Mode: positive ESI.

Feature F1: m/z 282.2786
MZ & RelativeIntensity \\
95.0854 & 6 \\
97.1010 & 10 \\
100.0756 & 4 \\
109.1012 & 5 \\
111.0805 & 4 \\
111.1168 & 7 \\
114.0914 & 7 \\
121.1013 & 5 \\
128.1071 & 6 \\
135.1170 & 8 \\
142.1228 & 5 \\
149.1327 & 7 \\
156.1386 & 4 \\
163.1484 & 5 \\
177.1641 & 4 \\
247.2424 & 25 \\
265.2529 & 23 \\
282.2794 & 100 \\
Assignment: FA 18:1 amide, C18H35NO, [M+H]+ (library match). tR 1539 s.
Fragment ions: 95.0854 C7H11+; 97.1010 C7H13+; 100.0756 C5H10NO+; 109.1012 C8H13+; 111.0805 C7H11O+; 111.1168 C8H15+; 114.0914 C6H12NO+; 121.1013 C9H13+; 128.1071 C7H14NO+; 135.1170 C10H15+; 142.1228 C8H16NO+; 149.1327 C11H17+; 156.1386 C9H18NO+; 247.2424 C18H31+ (H2O + NH3 lost); 265.2529 C18H33O+ (NH3 lost); 282.2794 C18H36NO+ precursor

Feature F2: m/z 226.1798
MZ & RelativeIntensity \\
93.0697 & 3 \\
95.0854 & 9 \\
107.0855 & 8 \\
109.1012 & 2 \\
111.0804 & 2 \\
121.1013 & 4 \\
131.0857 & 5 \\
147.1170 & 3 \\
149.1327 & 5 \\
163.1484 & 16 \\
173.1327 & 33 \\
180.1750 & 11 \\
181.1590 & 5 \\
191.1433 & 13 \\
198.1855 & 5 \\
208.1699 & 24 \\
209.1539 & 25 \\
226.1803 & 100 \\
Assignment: The ion is C13H24NO2+. tR 1566 s.
Fragment ions: 93.0697 C7H9+; 95.0854 C7H11+; 107.0855 C8H11+; 109.1012 C8H13+; 111.0804 C7H11O+; 121.1013 C9H13+; 131.0857 C10H11+ (C3H13NO2 lost); 147.1170 C11H15+ (C2H9NO2 lost); 149.1327 C11H17+ (C2H7NO2 lost); 163.1484 C12H19+ (CH5NO2 lost); 173.1327 C13H17+ (2 H2O + NH3 lost); 180.1750 C12H22N+ (CH2O2 lost); 181.1590 C12H21O+ (CH3NO lost); 191.1433 C13H19O+ (H2O + NH3 lost); 198.1855 C12H24NO+ (CO lost); 208.1699 C13H22NO+ (H2O lost); 209.1539 C13H21O2+ (NH3 lost); 226.1803 C13H24NO2+ precursor

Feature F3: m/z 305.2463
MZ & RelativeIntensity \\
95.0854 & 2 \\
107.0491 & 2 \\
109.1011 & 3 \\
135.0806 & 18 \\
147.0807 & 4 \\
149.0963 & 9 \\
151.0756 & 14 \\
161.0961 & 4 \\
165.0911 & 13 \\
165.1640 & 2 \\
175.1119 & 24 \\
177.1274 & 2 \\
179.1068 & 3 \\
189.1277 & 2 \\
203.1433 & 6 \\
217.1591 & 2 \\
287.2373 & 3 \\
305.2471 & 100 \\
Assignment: The ion is C20H33O2+. tR 1583 s.
Fragment ions: 95.0854 C7H11+; 107.0491 C7H7O+; 109.1011 C8H13+; 135.0806 C9H11O+; 147.0807 C10H11O+; 149.0963 C10H13O+; 151.0756 C9H11O2+; 161.0961 C11H13O+; 165.0911 C10H13O2+; 165.1640 C12H21+; 175.1119 C12H15O+; 177.1274 C12H17O+; 179.1068 C11H15O2+; 189.1277 C13H17O+; 203.1433 C14H19O+; 217.1591 C15H21O+ (C5H12O lost); 287.2373 C20H31O+ (H2O lost); 305.2471 C20H33O2+ precursor

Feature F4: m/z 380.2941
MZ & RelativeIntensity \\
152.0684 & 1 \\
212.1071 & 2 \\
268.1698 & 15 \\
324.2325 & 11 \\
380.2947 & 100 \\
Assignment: Ion C26H38NO+, likely [M+H]+ of C26H37NO; structure open. tR 1616 s.
Possible structures for C26H37NO [M+H]+ (probability): 2-phenyl-N-(2,4,6-tritert-butylphenyl)acetamide, CC(C)(C)c1cc(C(C)(C)C)c(NC(=O)Cc2ccccc2)c(C(C)(C)C)c1 (22%); Cc1ccc(C(=O)Nc2c(C(C)(C)C)cc(C(C)(C)C)cc2C(C)(C)C)cc1 (in silico) (4%); none of these (74%)
Fragment ions: 212.1071 C14H14NO+; 268.1698 C18H22NO+; 324.2325 C22H30NO+ (C4H8 lost); 380.2947 C26H38NO+ precursor

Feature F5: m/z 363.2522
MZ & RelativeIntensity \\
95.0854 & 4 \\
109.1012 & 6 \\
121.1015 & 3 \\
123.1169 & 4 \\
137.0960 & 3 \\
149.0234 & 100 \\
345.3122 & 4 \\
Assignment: Ion C22H35O4+, likely [M+H]+ of C22H34O4; structure open. tR 1618 s.
Fragment ions: 95.0854 C7H11+; 109.1012 C8H13+; 123.1169 C9H15+; 149.0234 C8H5O3+

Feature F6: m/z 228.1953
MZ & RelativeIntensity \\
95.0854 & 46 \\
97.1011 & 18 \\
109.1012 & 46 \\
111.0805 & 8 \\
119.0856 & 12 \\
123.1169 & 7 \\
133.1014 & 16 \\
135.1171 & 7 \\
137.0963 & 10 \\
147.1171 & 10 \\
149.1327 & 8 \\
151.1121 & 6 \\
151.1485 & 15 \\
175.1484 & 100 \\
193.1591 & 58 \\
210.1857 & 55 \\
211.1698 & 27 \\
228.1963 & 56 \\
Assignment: The ion is C13H26NO2+. tR 1652 s.
Fragment ions: 95.0854 C7H11+; 97.1011 C7H13+; 109.1012 C8H13+; 111.0805 C7H11O+; 119.0856 C9H11+; 123.1169 C9H15+; 133.1014 C10H13+ (C3H13NO2 lost); 135.1171 C10H15+ (C3H11NO2 lost); 147.1171 C11H15+ (C2H11NO2 lost); 149.1327 C11H17+ (C2H9NO2 lost); 151.1121 C10H15O+ (C3H11NO lost); 151.1485 C11H19+ (C2H7NO2 lost); 175.1484 C13H19+ (2 H2O + NH3 lost); 193.1591 C13H21O+ (H2O + NH3 lost); 210.1857 C13H24NO+ (H2O lost); 211.1698 C13H23O2+ (NH3 lost); 228.1963 C13H26NO2+ precursor

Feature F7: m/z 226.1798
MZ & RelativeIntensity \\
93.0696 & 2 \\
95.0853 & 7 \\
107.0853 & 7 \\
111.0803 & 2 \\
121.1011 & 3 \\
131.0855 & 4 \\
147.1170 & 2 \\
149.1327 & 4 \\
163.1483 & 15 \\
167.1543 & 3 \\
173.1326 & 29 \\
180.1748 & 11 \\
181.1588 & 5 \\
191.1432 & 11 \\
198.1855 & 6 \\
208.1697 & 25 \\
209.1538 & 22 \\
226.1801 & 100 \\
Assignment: The ion is C13H24NO2+. tR 1664 s.
Fragment ions: 93.0696 C7H9+; 95.0853 C7H11+; 107.0853 C8H11+; 111.0803 C7H11O+; 121.1011 C9H13+; 131.0855 C10H11+ (C3H13NO2 lost); 147.1170 C11H15+ (C2H9NO2 lost); 149.1327 C11H17+ (C2H7NO2 lost); 163.1483 C12H19+ (CH5NO2 lost); 173.1326 C13H17+ (2 H2O + NH3 lost); 180.1748 C12H22N+ (CH2O2 lost); 181.1588 C12H21O+ (CH3NO lost); 191.1432 C13H19O+ (H2O + NH3 lost); 198.1855 C12H24NO+ (CO lost); 208.1697 C13H22NO+ (H2O lost); 209.1538 C13H21O2+ (NH3 lost); 226.1801 C13H24NO2+ precursor

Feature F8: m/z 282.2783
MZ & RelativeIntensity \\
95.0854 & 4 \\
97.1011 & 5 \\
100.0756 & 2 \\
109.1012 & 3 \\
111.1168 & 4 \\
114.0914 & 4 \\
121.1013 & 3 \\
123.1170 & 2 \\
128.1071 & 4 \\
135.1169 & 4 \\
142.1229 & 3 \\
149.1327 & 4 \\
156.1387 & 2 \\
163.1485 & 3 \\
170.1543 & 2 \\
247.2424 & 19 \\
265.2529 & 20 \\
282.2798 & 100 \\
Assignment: Lipid FA 18:1 amide (C18H35NO, [M+H]+), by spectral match. tR 1665 s.
Fragment ions: 95.0854 C7H11+; 97.1011 C7H13+; 100.0756 C5H10NO+; 109.1012 C8H13+; 111.1168 C8H15+; 114.0914 C6H12NO+; 121.1013 C9H13+; 123.1170 C9H15+; 128.1071 C7H14NO+; 135.1169 C10H15+; 142.1229 C8H16NO+; 149.1327 C11H17+; 156.1387 C9H18NO+; 170.1543 C10H20NO+; 247.2424 C18H31+ (H2O + NH3 lost); 265.2529 C18H33O+ (NH3 lost); 282.2798 C18H36NO+ precursor

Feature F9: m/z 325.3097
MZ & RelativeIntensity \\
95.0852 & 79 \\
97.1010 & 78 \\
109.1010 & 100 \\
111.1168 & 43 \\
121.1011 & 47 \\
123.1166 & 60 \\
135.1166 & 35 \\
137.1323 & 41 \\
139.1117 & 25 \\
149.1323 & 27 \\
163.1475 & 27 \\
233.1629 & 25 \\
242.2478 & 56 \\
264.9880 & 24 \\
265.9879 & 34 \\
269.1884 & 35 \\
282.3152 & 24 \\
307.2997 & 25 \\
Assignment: Ion C21H41O2+, likely [M+H]+ of C21H40O2; structure open. tR 1787 s.
Fragment ions: 95.0852 C7H11+; 97.1010 C7H13+; 109.1010 C8H13+; 111.1168 C8H15+; 121.1011 C9H13+; 123.1166 C9H15+; 135.1166 C10H15+; 137.1323 C10H17+; 139.1117 C9H15O+; 149.1323 C11H17+; 163.1475 C12H19+; 307.2997 C21H39O+ (H2O lost)

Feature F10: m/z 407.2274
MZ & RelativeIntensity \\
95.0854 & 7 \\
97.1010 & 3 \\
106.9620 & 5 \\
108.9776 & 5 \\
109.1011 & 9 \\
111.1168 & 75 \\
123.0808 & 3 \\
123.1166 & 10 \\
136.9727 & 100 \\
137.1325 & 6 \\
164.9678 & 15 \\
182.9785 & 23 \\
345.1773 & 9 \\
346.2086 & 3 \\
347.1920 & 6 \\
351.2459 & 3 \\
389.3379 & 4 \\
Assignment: Ion C20H39O4S2+, likely [M+H]+ of C20H38O4S2; structure open. tR 1842 s.
Possible structures for C20H38O4S2 [M+H]+ (probability): CCCCC(CC)COC(=O)CSSCC(=O)OCC(CC)CCCC (26%); CC(C)CCCCCOC(=O)CSSCC(=O)OCCCCCC(C)C (12%); octyl 2-[(2-octoxy-2-oxoethyl)disulfanyl]acetate, CCCCCCCCOC(=O)CSSCC(=O)OCCCCCCCC (6%); none of these (56%)
Fragment ions: 95.0854 C7H11+; 106.9620 C2H3OS2+; 108.9776 C2H5OS2+; 109.1011 C8H13+; 111.1168 C8H15+; 123.1166 C9H15+; 136.9727 C3H5O2S2+; 137.1325 C10H17+; 164.9678 C4H5O3S2+; 182.9785 C4H7O4S2+

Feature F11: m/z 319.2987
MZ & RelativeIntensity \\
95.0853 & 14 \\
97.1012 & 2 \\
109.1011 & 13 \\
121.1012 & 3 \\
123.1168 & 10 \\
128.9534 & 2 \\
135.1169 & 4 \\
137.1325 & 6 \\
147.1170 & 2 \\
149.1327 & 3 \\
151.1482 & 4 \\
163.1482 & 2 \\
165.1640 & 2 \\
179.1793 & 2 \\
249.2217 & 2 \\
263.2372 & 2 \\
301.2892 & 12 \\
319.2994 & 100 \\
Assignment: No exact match. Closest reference: FA 18:2 ([M+H-H2O]+ 263.2369), shifted by +56.0626 (+C4H8). (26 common, 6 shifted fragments) That gives C22H39O+. Most simply C4H8 more (longer chain), position undetermined. Treat the relationship as a lead only. tR 1907 s.
Fragment ions: 95.0853 C7H11+; 97.1012 C7H13+; 109.1011 C8H13+; 121.1012 C9H13+; 123.1168 C9H15+; 135.1169 C10H15+; 137.1325 C10H17+; 147.1170 C11H15+; 149.1327 C11H17+; 151.1482 C11H19+; 163.1482 C12H19+; 165.1640 C12H21+; 179.1793 C13H23+; 263.2372 C18H31O+ (C4H8 lost); 301.2892 C22H37+ (H2O lost); 319.2994 C22H39O+ precursor

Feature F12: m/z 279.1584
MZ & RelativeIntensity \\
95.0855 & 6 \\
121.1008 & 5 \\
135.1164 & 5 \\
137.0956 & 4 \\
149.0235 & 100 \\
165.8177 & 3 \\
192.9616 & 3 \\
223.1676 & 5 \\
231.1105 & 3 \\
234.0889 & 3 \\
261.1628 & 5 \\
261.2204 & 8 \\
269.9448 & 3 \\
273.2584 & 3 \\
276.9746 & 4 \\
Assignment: Ion C16H23O4+, likely [M+H]+ of C16H22O4; structure open. tR 1930 s.
Possible structures for C16H22O4 [M+H]+ (probability): Dibutyl phthalate, CCCCOC(=O)c1ccccc1C(=O)OCCCC (9%); Diisobutyl phthalate, CC(C)COC(=O)c1ccccc1C(=O)OCC(C)C (5%); Octyl hydrogen phthalate, CCCCCCCCOC(=O)c1ccccc1C(=O)O (5%); none of these (81%)
Fragment ions: 95.0855 C7H11+; 121.1008 C9H13+; 135.1164 C10H15+; 137.0956 C9H13O+; 149.0235 C8H5O3+

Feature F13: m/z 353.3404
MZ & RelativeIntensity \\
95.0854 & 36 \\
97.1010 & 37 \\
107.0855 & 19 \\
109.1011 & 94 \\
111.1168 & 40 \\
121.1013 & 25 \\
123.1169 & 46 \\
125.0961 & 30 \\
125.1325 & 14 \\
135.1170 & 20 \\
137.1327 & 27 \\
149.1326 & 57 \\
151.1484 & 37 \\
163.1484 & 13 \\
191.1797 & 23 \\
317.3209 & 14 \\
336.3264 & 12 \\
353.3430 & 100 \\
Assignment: Ion C23H45O2+, likely [M+H]+ of C23H44O2; structure open. tR 1977 s.
Fragment ions: 95.0854 C7H11+; 97.1010 C7H13+; 107.0855 C8H11+; 109.1011 C8H13+; 111.1168 C8H15+; 121.1013 C9H13+; 123.1169 C9H15+; 125.0961 C8H13O+; 125.1325 C9H17+; 135.1170 C10H15+; 137.1327 C10H17+; 149.1326 C11H17+; 151.1484 C11H19+; 163.1484 C12H19+; 191.1797 C14H23+; 317.3209 C23H41+ (2 H2O lost); 353.3430 C23H45O2+ precursor

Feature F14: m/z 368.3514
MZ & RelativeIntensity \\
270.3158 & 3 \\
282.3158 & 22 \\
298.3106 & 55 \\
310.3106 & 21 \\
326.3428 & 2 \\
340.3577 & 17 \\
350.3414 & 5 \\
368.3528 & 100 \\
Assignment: The ion is C23H46NO2+. tR 2008 s.
Fragment ions: 270.3158 C18H40N+ (C5H6O2 lost); 282.3158 C19H40N+ (C4H6O2 lost); 298.3106 C19H40NO+ (C4H6O lost); 310.3106 C20H40NO+ (C3H6O lost); 340.3577 C22H46NO+ (CO lost); 350.3414 C23H44NO+ (H2O lost); 368.3528 C23H46NO2+ precursor

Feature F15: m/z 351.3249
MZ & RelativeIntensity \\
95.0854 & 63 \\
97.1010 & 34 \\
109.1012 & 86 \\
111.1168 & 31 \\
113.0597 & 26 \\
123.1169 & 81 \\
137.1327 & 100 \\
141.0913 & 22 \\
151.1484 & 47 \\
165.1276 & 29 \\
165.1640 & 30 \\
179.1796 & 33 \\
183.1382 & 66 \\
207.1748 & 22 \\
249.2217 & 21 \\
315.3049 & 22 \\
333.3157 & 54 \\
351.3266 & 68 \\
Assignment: The ion is C23H43O2+. tR 2061 s.
Fragment ions: 95.0854 C7H11+; 97.1010 C7H13+; 109.1012 C8H13+; 111.1168 C8H15+; 113.0597 C6H9O2+; 123.1169 C9H15+; 137.1327 C10H17+; 141.0913 C8H13O2+; 151.1484 C11H19+; 165.1276 C11H17O+; 165.1640 C12H21+; 179.1796 C13H23+; 183.1382 C11H19O2+; 207.1748 C14H23O+; 249.2217 C17H29O+; 315.3049 C23H39+ (2 H2O lost); 333.3157 C23H41O+ (H2O lost); 351.3266 C23H43O2+ precursor

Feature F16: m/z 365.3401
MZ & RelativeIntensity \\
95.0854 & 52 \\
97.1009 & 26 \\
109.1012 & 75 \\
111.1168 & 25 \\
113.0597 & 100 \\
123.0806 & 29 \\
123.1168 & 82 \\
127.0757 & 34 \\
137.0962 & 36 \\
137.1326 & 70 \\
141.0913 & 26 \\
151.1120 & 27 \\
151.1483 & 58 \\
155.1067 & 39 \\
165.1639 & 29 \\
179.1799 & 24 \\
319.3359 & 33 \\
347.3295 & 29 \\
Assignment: The ion is C24H45O2+. tR 2133 s.
Fragment ions: 95.0854 C7H11+; 97.1009 C7H13+; 109.1012 C8H13+; 111.1168 C8H15+; 113.0597 C6H9O2+; 123.0806 C8H11O+; 123.1168 C9H15+; 127.0757 C7H11O2+; 137.0962 C9H13O+; 137.1326 C10H17+; 141.0913 C8H13O2+; 151.1120 C10H15O+; 151.1483 C11H19+; 155.1067 C9H15O2+; 165.1639 C12H21+; 179.1799 C13H23+; 319.3359 C23H43+ (CH2O2 lost); 347.3295 C24H43O+ (H2O lost)

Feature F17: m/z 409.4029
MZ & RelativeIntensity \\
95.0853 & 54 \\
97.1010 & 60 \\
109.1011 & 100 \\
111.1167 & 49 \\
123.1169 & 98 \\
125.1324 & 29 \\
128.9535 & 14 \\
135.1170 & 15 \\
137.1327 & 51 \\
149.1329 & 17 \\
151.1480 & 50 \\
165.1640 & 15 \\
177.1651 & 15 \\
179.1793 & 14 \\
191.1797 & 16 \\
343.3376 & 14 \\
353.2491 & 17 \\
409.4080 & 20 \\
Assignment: Ion C27H53O2+, likely [M+H]+ of C27H52O2; structure open. tR 2154 s.
Fragment ions: 95.0853 C7H11+; 97.1010 C7H13+; 109.1011 C8H13+; 111.1167 C8H15+; 123.1169 C9H15+; 125.1324 C9H17+; 135.1170 C10H15+; 137.1327 C10H17+; 149.1329 C11H17+; 151.1480 C11H19+; 165.1640 C12H21+; 179.1793 C13H23+; 191.1797 C14H23+; 343.3376 C25H43+ (C2H10O2 lost); 409.4080 C27H53O2+ precursor

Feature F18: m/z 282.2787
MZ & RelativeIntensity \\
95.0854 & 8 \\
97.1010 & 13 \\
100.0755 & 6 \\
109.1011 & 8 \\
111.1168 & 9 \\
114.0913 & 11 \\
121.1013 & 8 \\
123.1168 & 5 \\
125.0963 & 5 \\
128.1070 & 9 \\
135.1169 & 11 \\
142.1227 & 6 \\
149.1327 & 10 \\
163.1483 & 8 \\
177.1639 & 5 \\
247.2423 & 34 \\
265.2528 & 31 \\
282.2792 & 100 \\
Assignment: C18H35NO, seen as [M+H]+: FA 18:1 amide. The chain is known only by its carbons and double bonds. tR 2178 s.
Fragment ions: 95.0854 C7H11+; 97.1010 C7H13+; 100.0755 C5H10NO+; 109.1011 C8H13+; 111.1168 C8H15+; 114.0913 C6H12NO+; 121.1013 C9H13+; 123.1168 C9H15+; 125.0963 C8H13O+; 128.1070 C7H14NO+; 135.1169 C10H15+; 142.1227 C8H16NO+; 149.1327 C11H17+; 247.2423 C18H31+ (H2O + NH3 lost); 265.2528 C18H33O+ (NH3 lost); 282.2792 C18H36NO+ precursor

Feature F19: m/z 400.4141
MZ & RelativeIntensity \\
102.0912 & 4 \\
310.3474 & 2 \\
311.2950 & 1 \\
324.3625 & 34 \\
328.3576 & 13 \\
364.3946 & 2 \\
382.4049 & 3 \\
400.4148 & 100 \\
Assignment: Best ion formula, uncertain: C25H54NO2+. tR 2179 s.
Fragment ions: 102.0912 C5H12NO+; 310.3474 C21H44N+ (C4H10O2 lost); 324.3625 C22H46N+ (C3H8O2 lost); 328.3576 C21H46NO+ (C4H8O lost); 364.3946 C25H50N+ (2 H2O lost); 382.4049 C25H52NO+ (H2O lost); 400.4148 C25H54NO2+ precursor

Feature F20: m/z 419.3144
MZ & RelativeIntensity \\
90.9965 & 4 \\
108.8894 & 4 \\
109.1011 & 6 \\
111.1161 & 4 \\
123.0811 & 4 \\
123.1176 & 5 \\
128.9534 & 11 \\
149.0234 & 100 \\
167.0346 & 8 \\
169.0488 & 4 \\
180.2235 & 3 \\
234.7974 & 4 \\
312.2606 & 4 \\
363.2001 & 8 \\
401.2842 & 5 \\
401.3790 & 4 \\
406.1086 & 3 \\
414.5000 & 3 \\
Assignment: The ion is C26H43O4+. tR 2185 s.
Possible structures for C26H42O4 [M+H]+ (probability): Diisononyl phthalate, CC(C)CCCCCCOC(=O)c1ccccc1C(=O)OCCCCCCC(C)C (9%); Octyl decyl phthalate, CCCCCCCCCCOC(=O)c1ccccc1C(=O)OCCCCCCCC (6%); Dinonyl phthalate, CCCCCCCCCOC(=O)c1ccccc1C(=O)OCCCCCCCCC (6%); none of these (79%)
Fragment ions: 109.1011 C8H13+; 123.0811 C8H11O+; 123.1176 C9H15+; 149.0234 C8H5O3+; 167.0346 C8H7O4+; 169.0488 C8H9O4+

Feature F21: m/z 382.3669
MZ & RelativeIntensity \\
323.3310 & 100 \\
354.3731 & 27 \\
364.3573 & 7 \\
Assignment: Ion C24H48NO2+, likely [M+H]+ of C24H47NO2; structure open. tR 2224 s.
Fragment ions: 323.3310 C22H43O+ (C2H5NO lost); 354.3731 C23H48NO+ (CO lost); 364.3573 C24H46NO+ (H2O lost)

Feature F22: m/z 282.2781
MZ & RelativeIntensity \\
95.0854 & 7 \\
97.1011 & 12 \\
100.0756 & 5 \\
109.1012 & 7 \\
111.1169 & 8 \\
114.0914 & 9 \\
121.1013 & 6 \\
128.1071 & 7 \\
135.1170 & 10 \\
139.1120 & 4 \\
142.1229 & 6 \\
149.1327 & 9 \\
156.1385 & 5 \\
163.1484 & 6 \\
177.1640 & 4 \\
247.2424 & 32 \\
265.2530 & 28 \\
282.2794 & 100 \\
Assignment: Lipid FA 18:1 amide (C18H35NO, [M+H]+), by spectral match. tR 2243 s.
Fragment ions: 95.0854 C7H11+; 97.1011 C7H13+; 100.0756 C5H10NO+; 109.1012 C8H13+; 111.1169 C8H15+; 114.0914 C6H12NO+; 121.1013 C9H13+; 128.1071 C7H14NO+; 135.1170 C10H15+; 139.1120 C9H15O+; 142.1229 C8H16NO+; 149.1327 C11H17+; 156.1385 C9H18NO+; 247.2424 C18H31+ (H2O + NH3 lost); 265.2530 C18H33O+ (NH3 lost); 282.2794 C18H36NO+ precursor

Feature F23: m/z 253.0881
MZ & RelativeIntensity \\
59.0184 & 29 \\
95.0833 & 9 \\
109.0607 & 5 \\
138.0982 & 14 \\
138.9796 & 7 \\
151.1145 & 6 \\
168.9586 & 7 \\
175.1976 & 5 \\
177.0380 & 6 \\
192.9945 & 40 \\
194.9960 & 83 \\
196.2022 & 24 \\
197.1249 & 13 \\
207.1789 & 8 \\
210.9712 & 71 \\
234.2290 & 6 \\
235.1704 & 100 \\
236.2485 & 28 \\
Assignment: Not annotated. tR 2256 s.

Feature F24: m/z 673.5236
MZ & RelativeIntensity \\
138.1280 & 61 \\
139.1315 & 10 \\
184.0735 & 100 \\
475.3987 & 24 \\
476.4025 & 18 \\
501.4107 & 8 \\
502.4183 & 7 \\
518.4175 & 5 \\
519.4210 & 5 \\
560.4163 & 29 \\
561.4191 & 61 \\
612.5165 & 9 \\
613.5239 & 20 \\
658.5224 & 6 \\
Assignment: Lipid: SM 32:2;O2 (C37H73N2O6P, [M+H]+). tR 2274 s.
Fragment ions: 138.1280 C9H16N+; 184.0735 C5H15NO4P+; 476.4025 C34H52O+•

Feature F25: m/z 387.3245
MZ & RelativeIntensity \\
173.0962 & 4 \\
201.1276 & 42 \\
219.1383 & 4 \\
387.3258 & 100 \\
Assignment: Best ion formula, uncertain: C26H43O2+. tR 2319 s.
Fragment ions: 173.0962 C12H13O+; 201.1276 C14H17O+; 219.1383 C14H19O2+; 387.3258 C26H43O2+ precursor

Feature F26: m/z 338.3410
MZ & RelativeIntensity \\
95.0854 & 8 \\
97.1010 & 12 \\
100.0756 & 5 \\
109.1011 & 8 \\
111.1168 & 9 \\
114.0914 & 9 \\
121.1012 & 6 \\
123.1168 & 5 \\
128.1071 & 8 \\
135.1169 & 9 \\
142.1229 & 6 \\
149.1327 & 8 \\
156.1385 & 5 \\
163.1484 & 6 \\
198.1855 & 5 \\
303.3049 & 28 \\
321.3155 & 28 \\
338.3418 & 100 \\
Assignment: Lipid FA 22:1 amide (C22H43NO, [M+H]+), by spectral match. The chain is known only by its carbons and double bonds. tR 2354 s.
Fragment ions: 97.1010 C7H13+; 109.1011 C8H13+; 111.1168 C8H15+; 114.0914 C6H12NO+; 121.1012 C9H13+; 123.1168 C9H15+; 128.1071 C7H14NO+; 135.1169 C10H15+; 142.1229 C8H16NO+; 149.1327 C11H17+; 156.1385 C9H18NO+; 163.1484 C12H19+; 198.1855 C12H24NO+; 303.3049 C22H39+ (H2O + NH3 lost); 321.3155 C22H41O+ (NH3 lost); 338.3418 C22H44NO+ precursor

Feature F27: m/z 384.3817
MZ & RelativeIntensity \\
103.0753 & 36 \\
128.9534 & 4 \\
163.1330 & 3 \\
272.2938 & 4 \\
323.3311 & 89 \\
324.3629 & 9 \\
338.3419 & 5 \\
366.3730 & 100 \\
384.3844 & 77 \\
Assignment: Ion C24H50NO2+, likely [M+H]+ of C24H49NO2; structure open. tR 2371 s.
Possible structures for C24H49NO2 [M+H]+ (probability): NAE 22:0, CCCCCCCCCCCCCCCCCCCCCC(=O)NCCO (16%); none of these (84%)
Fragment ions: 103.0753 C5H11O2+; 272.2938 C17H38NO+; 323.3311 C22H43O+ (C2H7NO lost); 324.3629 C22H46N+ (C2H4O2 lost); 338.3419 C22H44NO+ (C2H6O lost); 366.3730 C24H48NO+ (H2O lost); 384.3844 C24H50NO2+ precursor

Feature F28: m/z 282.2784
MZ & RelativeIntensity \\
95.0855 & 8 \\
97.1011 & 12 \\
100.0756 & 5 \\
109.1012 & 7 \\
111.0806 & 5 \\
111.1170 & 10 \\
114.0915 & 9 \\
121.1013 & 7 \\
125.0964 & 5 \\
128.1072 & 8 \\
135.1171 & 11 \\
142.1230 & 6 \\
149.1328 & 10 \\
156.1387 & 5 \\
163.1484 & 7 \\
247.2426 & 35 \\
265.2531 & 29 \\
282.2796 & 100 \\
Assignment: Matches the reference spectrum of FA 18:1 amide: C18H35NO, ion [M+H]+. tR 2378 s.
Fragment ions: 95.0855 C7H11+; 97.1011 C7H13+; 100.0756 C5H10NO+; 109.1012 C8H13+; 111.0806 C7H11O+; 111.1170 C8H15+; 114.0915 C6H12NO+; 121.1013 C9H13+; 125.0964 C8H13O+; 128.1072 C7H14NO+; 135.1171 C10H15+; 142.1230 C8H16NO+; 149.1328 C11H17+; 156.1387 C9H18NO+; 247.2426 C18H31+ (H2O + NH3 lost); 265.2531 C18H33O+ (NH3 lost); 282.2796 C18H36NO+ precursor

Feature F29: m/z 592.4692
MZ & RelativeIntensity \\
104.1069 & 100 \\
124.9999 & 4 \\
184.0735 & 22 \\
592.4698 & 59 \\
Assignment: [M+H]+ of LPC O-24:1, C32H66NO6P. tR 2389 s.
Fragment ions: 104.1069 C5H14NO+; 184.0735 C5H15NO4P+; 592.4698 C32H67NO6P+ precursor

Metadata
Organism or sample type: Homo sapiens
Acquired on: LTQ Orbitrap Velos
Material: Calu-3 2B4 cells
Method: lipidomics, positive mode
Time: 0 hours
Treatment: MERS-CoV delta16 mutant infection
Project: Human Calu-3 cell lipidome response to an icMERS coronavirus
